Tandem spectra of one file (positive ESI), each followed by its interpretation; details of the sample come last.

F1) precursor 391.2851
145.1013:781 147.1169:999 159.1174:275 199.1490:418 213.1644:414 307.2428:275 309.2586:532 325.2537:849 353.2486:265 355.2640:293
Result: Formula C24H38O4, ion [M+H]+. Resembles 12-Ketolithocholic acid (CC(CCC(=O)O)C1CCC2C3CCC4CC(O)CCC4(C)C3CC(=O)C12C) but not peak for peak; possibly an isomer. Belongs to Steroids and steroid derivatives. Retention 5.7 min.
Annotated peaks: 145.1013 C11H13+ | 147.1169 C11H15+ | 159.1174 C12H15+ | 199.1490 C15H19+ | 213.1644 C16H21+ | 309.2586 C23H33+ (loss of CH6O4) | 355.2640 C24H35O2+ (loss of 2 H2O)

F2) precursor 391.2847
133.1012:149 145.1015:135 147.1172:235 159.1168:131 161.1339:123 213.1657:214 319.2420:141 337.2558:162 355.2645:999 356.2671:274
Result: cholic acid, C24H40O5, [M+H-H2O]+, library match (level 2). SMILES CC(CCC(=O)O)C1CCC2C3C(O)CC4CC(O)CCC4(C)C3CC(O)C12C Ambiguous: Muricholic acid (CC(CCC(=O)O)C1CCC2C3C(O)C(O)C4CC(O)CCC4(C)C3CCC12C) fits too. Belongs to Lipids and lipid-like molecules / Steroids and steroid derivatives. Retention 4.6 min.
Annotated peaks: 133.1012 C10H13+ | 145.1015 C11H13+ | 147.1172 C11H15+ | 159.1168 C12H15+ | 319.2420 C24H31+ (loss of H8O4) | 355.2645 C24H35O2+ (loss of 2 H2O)

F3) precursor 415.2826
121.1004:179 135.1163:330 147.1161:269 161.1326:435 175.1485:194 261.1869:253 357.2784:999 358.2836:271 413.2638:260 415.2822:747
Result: Tentative: ChenoDeoxyCholic acid (C24H40O4, [M+Na]+), CC(CCC(=O)O)C1CCC2C3C(O)CC4CC(O)CCC4(C)C3CCC12C, or a close isomer. The spectrum does not separate it from Isodeoxycholic acid (CC(CCC(=O)O)C1CCC2C3C(O)CC4CCCCC4(C)C3CC(O)C12C). (Lipids and lipid-like molecules > Steroids and steroid derivatives). Retention 5.6 min.
Annotated peaks: 121.1004 C9H13+ | 135.1163 C10H15+ | 147.1161 C11H15+ | 161.1326 C12H17+ | 175.1485 C13H19+ | 415.2822 precursor

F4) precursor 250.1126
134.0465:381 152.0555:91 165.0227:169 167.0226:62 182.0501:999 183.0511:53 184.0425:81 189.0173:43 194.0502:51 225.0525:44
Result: C11H16N5S+; most likely C11H15N5S as [M+H]+. No structure assigned. Class: Imidazopyrimidines. Retention 4.4 min.
Annotated peaks: 134.0465 C5H4N5+ | 165.0227 C6H5N4S+ (loss of C5H11N) | 182.0501 C6H8N5S+ (loss of C5H8) | 194.0502 C7H8N5S+ (loss of C4H8)
Structure candidates for C11H15N5S [M+H]+, most likely first: 0.34 N-(3-methylbut-2-enyl)-2-methylsulfanyl-7H-purin-6-amine, CSc1nc(NCC=C(C)C)c2[nH]cnc2n1 | 0.66 none of these

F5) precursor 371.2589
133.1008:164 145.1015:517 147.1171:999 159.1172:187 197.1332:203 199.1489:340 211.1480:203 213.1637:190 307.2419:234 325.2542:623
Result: The ion is C24H35O3+. Class: Steroids and steroid derivatives. Retention 5.7 min.
Annotated peaks: 133.1008 C10H13+ | 145.1015 C11H13+ | 147.1171 C11H15+ | 159.1172 C12H15+ | 197.1332 C15H17+ | 199.1489 C15H19+ | 211.1480 C16H19+ | 213.1637 C16H21+ | 307.2419 C23H31+ (loss of CH2O2 + H2O) | 325.2542 C23H33O+ (loss of CH2O2)

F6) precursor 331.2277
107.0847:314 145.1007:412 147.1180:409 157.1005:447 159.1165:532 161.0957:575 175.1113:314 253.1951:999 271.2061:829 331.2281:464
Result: The ion is C21H31O3+. Retention 3.7 min.
Annotated peaks: 107.0847 C8H11+ | 145.1007 C11H13+ | 147.1180 C11H15+ | 157.1005 C12H13+ | 159.1165 C12H15+ | 161.0957 C11H13O+ | 175.1113 C12H15O+ | 253.1951 C19H25+ (loss of C2H6O3) | 271.2061 C19H27O+ (loss of C2H4O2) | 331.2281 precursor
Structure candidates for C21H30O3 [M+H]+, most likely first: 0.11 CC(=O)OC1CCC2(C)C(CCC3C4=CCC(=O)C4(C)CCC32)C1 | 0.07 CC(=O)OC1CCC2(C)C(CCC3C4=CC(=O)CC4(C)CCC32)C1 | 0.05 CC(=O)OC1CCC2(C)C(CCC3C4CCC(=O)C(C)=C4CC32)C1 | 0.04 CC(=O)OC1CCC2(C)C3=CC(=O)C4(C)CCCC4C3CCC2C1 | 0.73 none of these

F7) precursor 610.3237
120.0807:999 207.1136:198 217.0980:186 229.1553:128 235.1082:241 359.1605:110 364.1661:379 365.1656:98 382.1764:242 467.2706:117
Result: C32H44N5O7+; most likely C32H43N5O7 as [M+H]+. No structure assigned. Class: Polypeptides. Retention 4.0 min.
Annotated peaks: 120.0807 C8H10N+ | 207.1136 C11H15N2O2+ | 217.0980 C12H13N2O2+ | 229.1553 C11H21N2O3+ | 235.1082 C12H15N2O3+ | 359.1605 C19H23N2O5+ | 364.1661 C21H22N3O3+ | 382.1764 C21H24N3O4+ | 467.2706 C31H35N2O2+
Structure candidates for C32H43N5O7 [M+H]+, most likely first: 0.14 CC(C)CC(NC(=O)C(Cc1ccccc1)NC(=O)C(CO)NC(=O)C(N)Cc1ccccc1)C(=O)N1CCCC1C(=O)O (in silico) | 0.10 CCC(C)C(NC(=O)C(Cc1ccccc1)NC(=O)C(CO)NC(=O)C(N)Cc1ccccc1)C(=O)N1CCCC1C(=O)O (in silico) | 0.76 none of these

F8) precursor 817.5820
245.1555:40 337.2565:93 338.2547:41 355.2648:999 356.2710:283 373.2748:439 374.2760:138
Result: The ion is C48H81O10+. Class: Steroids and steroid derivatives. Retention 4.6 min.
Annotated peaks: 355.2648 C24H35O2+ | 373.2748 C24H37O3+
Structure candidates for C24H40O5 [2M+H]+, most likely first: 0.30 cholic acid, CC(CCC(=O)O)C1CCC2C3C(O)CC4CC(O)CCC4(C)C3CC(O)C12C | 0.70 none of these

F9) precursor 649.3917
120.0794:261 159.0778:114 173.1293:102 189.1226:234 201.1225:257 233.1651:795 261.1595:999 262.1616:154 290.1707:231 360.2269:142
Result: C32H53N6O8+; most likely C32H52N6O8 as [M+H]+. No structure assigned. Class: Polypeptides. Retention 3.8 min.
Annotated peaks: 173.1293 C8H17N2O2+ | 233.1651 C14H21N2O+ | 261.1595 C15H21N2O2+ | 290.1707 C12H24N3O5+

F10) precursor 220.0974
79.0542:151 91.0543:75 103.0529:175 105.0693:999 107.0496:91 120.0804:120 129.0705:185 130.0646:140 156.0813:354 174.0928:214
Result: The ion is C12H14NO3+. Class: Carboxylic acids and derivatives. Retention 3.1 min.
Annotated peaks: 79.0542 C6H7+ | 91.0543 C7H7+ | 105.0693 C8H9+ | 107.0496 C7H7O+ | 120.0804 C8H10N+ | 129.0705 C10H9+ (loss of C2H5NO3) | 130.0646 C9H8N+ (loss of C3H6O3) | 156.0813 C11H10N+ (loss of CH2O2 + H2O)

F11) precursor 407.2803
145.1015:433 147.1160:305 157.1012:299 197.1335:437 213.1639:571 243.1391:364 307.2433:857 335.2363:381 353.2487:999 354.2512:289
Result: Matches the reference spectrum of 3-alpha-7-beta-12-keto. Formula C24H38O5, ion [M+H]+, structure CC(CCC(=O)O)C1CCC2C3C(O)CC4CC(O)CCC4(C)C3CC(=O)C12C. A positional isomer or stereoisomer could give the same spectrum. Compound class: Lipids and lipid-like molecules / Steroids and steroid derivatives. Retention 4.4 min.
Annotated peaks: 145.1015 C11H13+ | 157.1012 C12H13+ | 197.1335 C15H17+ | 213.1639 C16H21+ | 307.2433 C23H31+ | 335.2363 C24H31O+ (loss of H8O4) | 353.2487 C24H33O2+ (loss of 3 H2O)

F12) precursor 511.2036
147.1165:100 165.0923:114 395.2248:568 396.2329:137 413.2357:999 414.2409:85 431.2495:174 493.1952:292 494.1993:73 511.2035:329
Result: Ion C24H28FN8O2S+; neutral C24H27FN8O2S, RDBE 15; structure open. Retention 5.2 min.
Annotated peaks: 147.1165 C11H15+ | 396.2329 C21H27FN7+ | 493.1952 C24H26FN8OS+ (loss of H2O) | 511.2035 precursor

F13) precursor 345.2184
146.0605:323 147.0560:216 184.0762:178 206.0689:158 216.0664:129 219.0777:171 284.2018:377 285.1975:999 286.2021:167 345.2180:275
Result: C20H29N2O3+; most likely C20H28N2O3 as [M+H]+. No structure assigned. Retention 5.3 min.
Annotated peaks: 146.0605 C9H8NO+ | 147.0560 C8H7N2O+ | 184.0762 C12H10NO+ | 206.0689 C10H10N2O3+• | 216.0664 C12H10NO3+ | 219.0777 C11H11N2O3+ | 284.2018 C19H26NO+ (loss of CH3NO2) | 285.1975 C18H25N2O+ (loss of C2H4O2) | 345.2180 precursor

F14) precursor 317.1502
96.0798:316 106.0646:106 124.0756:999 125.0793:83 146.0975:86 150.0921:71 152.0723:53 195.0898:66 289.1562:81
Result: C17H21N2O4+; most likely C17H20N2O4 as [M+H]+. No structure assigned. Class: Carboxylic acids and derivatives. Retention 3.4 min.
Annotated peaks: 106.0646 C7H8N+ | 124.0756 C7H10NO+ | 146.0975 C10H12N+ | 150.0921 C9H12NO+ | 289.1562 C16H21N2O3+ (loss of CO)

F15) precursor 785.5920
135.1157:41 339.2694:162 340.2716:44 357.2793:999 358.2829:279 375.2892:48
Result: The ion is C48H81O8+. Class: Steroids and steroid derivatives. Retention 5.6 min.
Annotated peaks: 339.2694 C24H35O+ | 357.2793 C24H37O2+ | 375.2892 C24H39O3+
Structure candidates for C24H40O4 [2M+H]+, most likely first: 0.30 Deoxycholic acid, CC(CCC(=O)O)C1CCC2C3CCC4CC(O)CCC4(C)C3CC(O)C12C | 0.13 ChenoDeoxyCholic acid, CC(CCC(=O)O)C1CCC2C3C(O)CC4CC(O)CCC4(C)C3CCC12C | 0.05 Hyodeoxycholic acid, CC(CCC(=O)O)C1CCC2C3CC(O)C4CC(O)CCC4(C)C3CCC12C | 0.04 CC(CCC(=O)O)C1CCC2C3CCC4CC(O)CCC4(C)C3C(O)CC12C | 0.03 1beta,3alpha-Dihydroxy-5beta-cholan-24-oic Acid, CC(CCC(=O)O)C1CCC2C3CCC4CC(O)CC(O)C4(C)C3CCC12C | 0.45 none of these

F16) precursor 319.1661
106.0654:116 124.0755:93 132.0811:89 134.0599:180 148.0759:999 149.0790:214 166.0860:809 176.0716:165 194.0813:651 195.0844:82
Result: C17H23N2O4+; most likely C17H22N2O4 as [M+H]+. No structure assigned. Retention 3.9 min.
Annotated peaks: 106.0654 C7H8N+ | 124.0755 C7H10NO+ | 132.0811 C9H10N+ | 134.0599 C8H8NO+ | 148.0759 C9H10NO+ | 166.0860 C9H12NO2+ | 176.0716 C10H10NO2+ | 194.0813 C10H12NO3+

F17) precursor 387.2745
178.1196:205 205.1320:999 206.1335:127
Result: The ion is C20H36N4NaO2+. Retention 3.6 min.
Annotated peaks: 178.1196 C9H17NNaO+ | 205.1320 C10H18N2NaO+

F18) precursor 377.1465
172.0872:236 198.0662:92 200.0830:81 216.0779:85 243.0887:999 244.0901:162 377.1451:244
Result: [M+H]+, C17H20N4O6, Cc1cc2nc3c(=O)[nH]c(=O)nc-3n(CC(O)C(O)C(O)CO)c2cc1C, Riboflavin [level 2]. Class: Pteridines and derivatives. Retention 2.8 min.
Annotated peaks: 172.0872 C10H10N3+ | 198.0662 C11H8N3O+ | 243.0887 C12H11N4O2+ (piece *n1c2nc(=O)[nH]c(=O)c-2nc2cc(C)c(C)cc21) | 377.1451 precursor

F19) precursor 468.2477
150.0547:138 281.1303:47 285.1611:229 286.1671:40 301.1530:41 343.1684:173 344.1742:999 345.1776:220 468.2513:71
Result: The ion is C26H34N3O5+. May be an in-source fragment. Retention 3.8 min.
Annotated peaks: 150.0547 C8H8NO2+ | 285.1611 C17H21N2O2+ | 343.1684 C24H23O2+ | 344.1742 C19H24N2O4+• | 468.2513 precursor

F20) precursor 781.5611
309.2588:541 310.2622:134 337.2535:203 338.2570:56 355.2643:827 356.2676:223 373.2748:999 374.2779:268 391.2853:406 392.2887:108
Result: The ion is C48H77O8+. Class: Steroids and steroid derivatives. Retention 5.6 min.
Annotated peaks: 309.2588 C23H33+ | 337.2535 C24H33O+ | 355.2643 C24H35O2+ | 373.2748 C24H37O3+ | 391.2853 C24H39O4+

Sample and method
Sample origin: Acinonyx jubatus
MS platform: maXis
Study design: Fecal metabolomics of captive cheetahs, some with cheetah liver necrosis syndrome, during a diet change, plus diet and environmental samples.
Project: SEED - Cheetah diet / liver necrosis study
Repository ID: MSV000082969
